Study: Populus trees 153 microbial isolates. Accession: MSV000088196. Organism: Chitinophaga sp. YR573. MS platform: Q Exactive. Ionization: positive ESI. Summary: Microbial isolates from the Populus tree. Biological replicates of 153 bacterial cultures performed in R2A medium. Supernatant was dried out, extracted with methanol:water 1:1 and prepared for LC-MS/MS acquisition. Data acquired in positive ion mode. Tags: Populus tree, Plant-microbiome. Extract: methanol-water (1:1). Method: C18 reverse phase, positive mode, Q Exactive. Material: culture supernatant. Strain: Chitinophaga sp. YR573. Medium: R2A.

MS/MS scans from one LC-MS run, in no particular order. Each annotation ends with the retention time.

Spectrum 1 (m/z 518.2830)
strong [above 33% of base peak]: 286.140 [C12H20N3O5+]; 371.230; 518.283 [C22H40N5O9+ (precursor)]
medium [8-33%]: 201.124 [C9H17N2O3+]; 287.144
weak [below 8%]: 116.071 [C5H10NO2+]; 120.081; 129.102; 132.066; 136.076; 171.113 [C8H15N2O2+]; 215.140; 229.119 [C10H17N2O4+]; 231.113; 233.150 [C10H21N2O4+]; 258.146 [C11H20N3O4+]; 259.108 [C14H15N2O3+]; 330.167; 353.219; 372.233; 387.225 [C17H31N4O6+]; 399.225
Assignment: Ion C22H40N5O9+, likely [M+H]+ of C22H39N5O9; structure open. (p = 0.95). It comes off at 2.0 min.

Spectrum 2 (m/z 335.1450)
strong [above 33% of base peak]: 100.076 [C5H10NO+]; 199.108 [C9H15N2O3+]; 217.119 [C9H17N2O4+]
medium [8-33%]: 100.039 [C4H6NO2+]; 117.102 [C5H13N2O+]; 140.071 [C7H10NO2+]; 170.082 [C8H12NO3+]; 182.081 [C9H12NO3+]; 184.097 [C9H14NO3+]; 235.129 [C9H19N2O5+]; 281.113 [C13H17N2O5+]; 299.124 [C13H19N2O6+]; 335.147 [C13H23N2O8+ (precursor)]
weak [below 8%]: 136.076 [C8H10NO+]; 154.086 [C8H12NO2+]; 157.061 [C6H9N2O3+]; 175.072 [C6H11N2O4+]; 203.066 [C7H11N2O5+]; 218.122; 261.124; 275.114 [C12H19O7+]; 317.135 [C13H21N2O7+]
Assignment: Ion C13H23N2O8+, likely [M+H]+ of C13H22N2O8; structure open. (p = 0.84). It comes off at 0.7 min.

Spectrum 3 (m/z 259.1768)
strong [above 33% of base peak]: 259.177 [C11H23N4O3+ (precursor)]
medium [8-33%]: 156.102 [C8H14NO2+]; 158.093 [C6H12N3O2+]; 162.059; 175.119 [C6H15N4O2+]; 200.128 [C10H18NO3+]; 242.150 [C11H20N3O3+]
weak [below 8%]: 115.087 [C5H11N2O+]; 116.071 [C5H10NO2+]; 130.050 [C5H8NO3+]; 132.102 [C6H14NO2+]; 140.071 [C7H10NO2+]; 154.086 [C8H12NO2+]; 170.027; 172.108 [C7H14N3O2+]; 197.129 [C10H17N2O2+]; 199.144 [C10H19N2O2+]; 211.108; 213.124 [C10H17N2O3+]; 214.108; 214.144; 241.028
Assignment: Ion C11H23N4O3+, likely [M+H]+ of C11H22N4O3; structure open. Likely class: Carboxylic acids and derivatives. (p = 0.87). It comes off at 0.7 min.

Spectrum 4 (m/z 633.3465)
strong [above 33% of base peak]: 199.108 [C9H15N2O3+]; 201.124 [C9H17N2O3+]; 217.119 [C9H17N2O4+]; 417.235; 433.230 [C18H33N4O8+]; 633.346 [C27H49N6O11+ (precursor)]
medium [8-33%]: 100.076 [C5H10NO+]; 154.087 [C8H12NO2+]; 172.097 [C8H14NO3+]; 183.113 [C9H15N2O2+]; 184.097 [C9H14NO3+]; 283.129 [C13H19N2O5+]; 299.124 [C13H19N2O6+]; 399.225
weak [below 8%]: 100.039 [C4H6NO2+]; 117.102 [C5H13N2O+]; 218.122; 265.119 [C13H17N2O4+]; 281.113 [C13H17N2O5+]; 415.220; 434.231; 615.337 [C27H47N6O10+]
Assignment: Ion C27H49N6O11+, likely [M+H]+ of C27H48N6O11; structure open. Likely class: Macrolactams. (p = 0.98). It comes off at 1.5 min.

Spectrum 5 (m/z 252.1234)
strong [above 33% of base peak]: 206.118 [C12H16NO2+]
medium [8-33%]: 146.097 [C10H12N+]; 192.102 [C11H14NO2+]; 252.123 [C13H18NO4+ (precursor)]
weak [below 8%]: 207.121; 224.056; 234.040
Assignment: Ion C13H18NO4+, likely [M+H]+ of C13H17NO4; structure open. (p = 0.98). It comes off at 1.7 min.
Structure candidates for C13H17NO4 [M+H]+, most likely first: COC(=O)C(C)NC(Cc1ccccc1)C(=O)O (in silico): 10% | 1-methyl hydrogen 3-phenyl-2(s),2'(s)-iminodipropionate, COC(=O)C(Cc1ccccc1)NC(C)C(=O)O: 8% | CC(CC(=O)O)NC(Cc1ccccc1)C(=O)O (in silico): 4% | other: 78%

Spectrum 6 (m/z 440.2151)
strong [above 33% of base peak]: 169.134 [C9H17N2O+]; 266.114 [C12H16N3O4+]; 337.188 [C16H25N4O4+]
medium [8-33%]: 197.129 [C10H17N2O2+]; 213.124 [C10H17N2O3+]; 259.145 [C15H19N2O2+]; 267.118; 272.161 [C12H22N3O4+]; 338.191
weak [below 8%]: 110.071; 116.071 [C5H10NO2+]; 120.081; 126.128; 129.102; 132.066 [C5H10NO3+]; 170.137; 183.077 [C8H11N2O3+]; 225.124; 231.149; 238.119 [C11H16N3O3+]; 260.148; 365.183 [C17H25N4O5+]
Assignment: Ion C19H30N5O7+, likely [M+H]+ of C19H29N5O7; structure open. (p = 0.93). It comes off at 1.5 min.
Structure candidates for C19H29N5O7 [M+H]+, most likely first: CC(C)C(NC(=O)C1CCCN1C(=O)CNC(=O)C1CCC(=O)N1)C(=O)NCC(=O)O (in silico): 22% | other: 78%

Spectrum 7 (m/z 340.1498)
strong [above 33% of base peak]: 240.132; 261.124 [C14H17N2O3+]; 276.135 [C14H18N3O3+]; 340.149 [C15H22N3O6+ (precursor)]
medium [8-33%]: 140.032; 148.061 [C5H10NO4+]; 167.045 [C7H7N2O3+]; 215.118 [C13H15N2O+]; 232.145 [C13H18N3O+]; 233.129 [C13H17N2O2+]; 239.101; 250.155 [C13H20N3O2+]; 262.127; 278.150 [C14H20N3O3+]; 279.134 [C14H19N2O4+]; 282.006; 322.176
weak [below 8%]: 177.066 [C9H9N2O2+]; 192.102 [C11H14NO2+]; 240.105; 260.140 [C14H18N3O2+]; 322.141 [C15H20N3O5+]
Assignment: Best ion formula, uncertain: C15H22N3O6+. (p = 0.60). It comes off at 1.2 min.

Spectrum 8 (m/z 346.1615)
strong [above 33% of base peak]: 132.066 [C5H10NO3+]
medium [8-33%]: 116.071 [C5H10NO2+]; 170.081 [C8H12NO3+]; 214.071 [C9H12NO5+]; 231.098 [C9H15N2O5+]
weak [below 8%]: 100.039 [C4H6NO2+]; 114.055 [C5H8NO2+]; 133.069; 152.057; 164.034; 166.087; 212.116; 229.119 [C10H17N2O4+]; 232.102; 269.150
Assignment: Ion C14H24N3O7+, likely [M+H]+ of C14H23N3O7; structure open. (p = 0.96). It comes off at 0.8 min.

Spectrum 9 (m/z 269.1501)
strong [above 33% of base peak]: 269.150 [C13H21N2O4+ (precursor)]
medium [8-33%]: 211.108 [C10H15N2O3+]; 251.139 [C13H19N2O3+]
weak [below 8%]: 110.071; 113.035; 115.075; 116.071 [C5H10NO2+]; 141.102 [C7H13N2O+]; 169.097 [C8H13N2O2+]; 183.113 [C9H15N2O2+]; 207.077; 209.128 [C11H17N2O2+]; 211.144 [C11H19N2O2+]; 222.113; 223.108 [C11H15N2O3+]; 223.144 [C12H19N2O2+]; 226.155; 227.938; 228.979; 229.119 [C10H17N2O4+]; 252.143; 253.166
Assignment: Composition C13H21N2O4+; not identified further. (p = 0.99). It comes off at 1.3 min.

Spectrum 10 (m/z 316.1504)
strong [above 33% of base peak]: 199.108 [C9H15N2O3+]; 211.108 [C10H15N2O3+]; 217.119 [C9H17N2O4+]
medium [8-33%]: 100.039 [C4H6NO2+]; 100.076 [C5H10NO+]; 116.071 [C5H10NO2+]; 131.049 [C9H7O+]; 141.102 [C7H13N2O+]; 156.102 [C8H14NO2+]; 158.081 [C7H12NO3+]; 166.087 [C9H12NO2+]; 168.029 [C7H6NO4+]; 169.097 [C8H13N2O2+]; 185.092 [C8H13N2O3+]; 200.103 [C8H14N3O3+]; 203.103 [C8H15N2O4+]; 213.124 [C10H17N2O3+]; 270.146 [C12H20N3O4+]; 281.114 [C13H17N2O5+]; 298.140 [C13H20N3O5+]; 299.124 [C13H19N2O6+]
weak [below 8%]: 130.050 [C5H8NO3+]
Assignment: Ion C13H22N3O6+, likely [M+H]+ of C13H21N3O6; structure open. (p = 0.92). It comes off at 0.8 min.

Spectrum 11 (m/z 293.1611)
strong [above 33% of base peak]: 136.076 [C8H10NO+]; 182.082 [C9H12NO3+]; 247.108 [C13H15N2O3+]; 293.162 [C14H21N4O3+ (precursor)]
medium [8-33%]: 115.087 [C5H11N2O+]; 158.093 [C6H12N3O2+]; 165.055 [C9H9O3+]; 175.119 [C6H15N4O2+]; 233.129 [C13H17N2O2+]; 234.113 [C13H16NO3+]; 241.071; 248.129; 276.135 [C14H18N3O3+]
weak [below 8%]: 113.071 [C5H9N2O+]; 116.071 [C5H10NO2+]; 120.081; 130.087 [C6H12NO2+]; 153.066 [C7H9N2O2+]; 183.085; 202.087 [C12H12NO2+]; 230.118; 248.112
Assignment: Ion C14H21N4O3+, likely [M+H]+ of C14H20N4O3; structure open. (p = 0.81). It comes off at 1.4 min.

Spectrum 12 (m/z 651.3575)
strong [above 33% of base peak]: 199.108 [C9H15N2O3+]; 201.124 [C9H17N2O3+]; 217.119 [C9H17N2O4+]; 299.124 [C13H19N2O6+]; 301.140 [C13H21N2O6+]; 335.230 [C14H31N4O5+]; 417.235 [C18H33N4O7+]; 551.341 [C23H47N6O9+]; 651.357 [C27H51N6O12+ (precursor)]
medium [8-33%]: 100.076 [C5H10NO+]; 117.102 [C5H13N2O+]; 135.113 [C5H15N2O2+]; 200.112; 218.122; 317.135 [C13H21N2O7+]; 317.219 [C14H29N4O4+]; 333.214 [C14H29N4O5+]; 351.225 [C14H31N4O6+]; 399.225; 517.251 [C22H37N4O10+]; 552.344
weak [below 8%]: 100.040 [C4H6NO2+]
Assignment: Ion C27H51N6O12+, likely [M+H]+ of C27H50N6O12; structure open. (p = 0.97). It comes off at 1.9 min.
